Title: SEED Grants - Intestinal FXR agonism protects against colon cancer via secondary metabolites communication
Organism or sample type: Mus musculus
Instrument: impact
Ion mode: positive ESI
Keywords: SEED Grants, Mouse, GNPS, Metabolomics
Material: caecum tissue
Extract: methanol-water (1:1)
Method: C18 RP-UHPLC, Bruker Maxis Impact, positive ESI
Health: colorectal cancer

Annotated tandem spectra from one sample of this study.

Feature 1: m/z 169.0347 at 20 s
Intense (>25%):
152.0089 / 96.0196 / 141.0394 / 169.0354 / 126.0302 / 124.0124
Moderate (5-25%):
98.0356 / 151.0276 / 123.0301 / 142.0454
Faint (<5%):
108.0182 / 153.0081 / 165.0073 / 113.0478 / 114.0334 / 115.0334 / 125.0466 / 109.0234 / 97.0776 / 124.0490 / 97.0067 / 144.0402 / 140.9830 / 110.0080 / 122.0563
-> Formula C5H4N4O3, ion [M+H]+. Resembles Uric acid (O=c1[nH]c(=O)c2[nH]c(=O)[nH]c2[nH]1) but not peak for peak; possibly an isomer. Compound class: Imidazopyrimidines.
Peaks:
- m/z 96.0196 C3H2N3O+ loss of C2H3NO2
- m/z 98.0356 C3H4N3O+ loss of C2HNO2
- m/z 126.0302 C4H4N3O2+ loss of HNCO
- m/z 141.0394 C4H5N4O2+ loss of CO
- m/z 169.0354 C5H5N4O3+ precursor

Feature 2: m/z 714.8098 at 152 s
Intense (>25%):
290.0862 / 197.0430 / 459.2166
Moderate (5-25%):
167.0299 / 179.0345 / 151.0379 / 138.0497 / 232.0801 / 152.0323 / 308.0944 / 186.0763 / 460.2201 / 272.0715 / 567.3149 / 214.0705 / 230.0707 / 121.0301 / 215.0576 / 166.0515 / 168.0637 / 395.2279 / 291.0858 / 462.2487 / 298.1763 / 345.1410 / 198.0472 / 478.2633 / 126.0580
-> No annotation.

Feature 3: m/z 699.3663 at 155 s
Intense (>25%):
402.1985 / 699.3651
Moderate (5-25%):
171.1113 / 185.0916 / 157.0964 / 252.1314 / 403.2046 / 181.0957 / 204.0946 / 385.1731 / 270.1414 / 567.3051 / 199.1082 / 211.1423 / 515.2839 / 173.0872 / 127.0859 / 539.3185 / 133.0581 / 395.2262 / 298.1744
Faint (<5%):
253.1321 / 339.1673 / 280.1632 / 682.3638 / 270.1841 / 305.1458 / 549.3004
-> C30H51N8O11+; most likely C30H50N8O11 as [M+H]+. No structure assigned. Likely class: Polypeptides.
Peaks:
- m/z 127.0859 C6H11N2O+
- m/z 157.0964 C7H13N2O2+
- m/z 181.0957 C9H13N2O2+
- m/z 185.0916 C8H13N2O3+
- m/z 199.1082 C9H15N2O3+
- m/z 270.1841 C18H24NO+
- m/z 298.1744 C14H24N3O4+
- m/z 699.3651 C30H51N8O11+ precursor

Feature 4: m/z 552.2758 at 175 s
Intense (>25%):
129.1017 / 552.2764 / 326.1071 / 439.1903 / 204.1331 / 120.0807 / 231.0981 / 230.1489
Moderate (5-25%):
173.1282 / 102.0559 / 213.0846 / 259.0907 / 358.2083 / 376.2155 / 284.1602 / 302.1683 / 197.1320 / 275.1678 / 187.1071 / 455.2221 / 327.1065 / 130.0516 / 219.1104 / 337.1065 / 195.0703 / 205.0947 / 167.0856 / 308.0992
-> C22H39N7NaO8+; most likely C22H39N7O8 as [M+Na]+. No structure assigned. Likely class: Polypeptides. This ion alone may not settle the call.
Peaks:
- m/z 102.0559 C4H8NO2+
- m/z 120.0807 C8H10N+
- m/z 129.1017 C6H13N2O+
- m/z 130.0516 C8H6N2+•
- m/z 167.0856 C13H11+
- m/z 173.1282 C8H17N2O2+
- m/z 187.1071 C8H15N2O3+
- m/z 197.1320 C15H17+
- m/z 204.1331 C8H18N3O3+
- m/z 205.0947 C9H14N2NaO2+
- m/z 219.1104 C10H16N2NaO2+
- m/z 230.1489 C10H20N3O3+
- m/z 275.1678 C9H24N4NaO4+
- m/z 308.0992 C12H14N5O5+
- m/z 337.1065 C7H18N6NaO8+
- m/z 552.2764 C22H39N7NaO8+ precursor

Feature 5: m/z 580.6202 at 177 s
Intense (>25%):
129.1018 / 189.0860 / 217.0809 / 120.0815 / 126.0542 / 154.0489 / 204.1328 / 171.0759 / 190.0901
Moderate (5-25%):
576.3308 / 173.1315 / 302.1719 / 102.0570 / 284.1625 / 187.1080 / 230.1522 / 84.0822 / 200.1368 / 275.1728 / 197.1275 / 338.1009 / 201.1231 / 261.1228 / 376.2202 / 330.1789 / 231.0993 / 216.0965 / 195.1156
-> No confident match or formula.
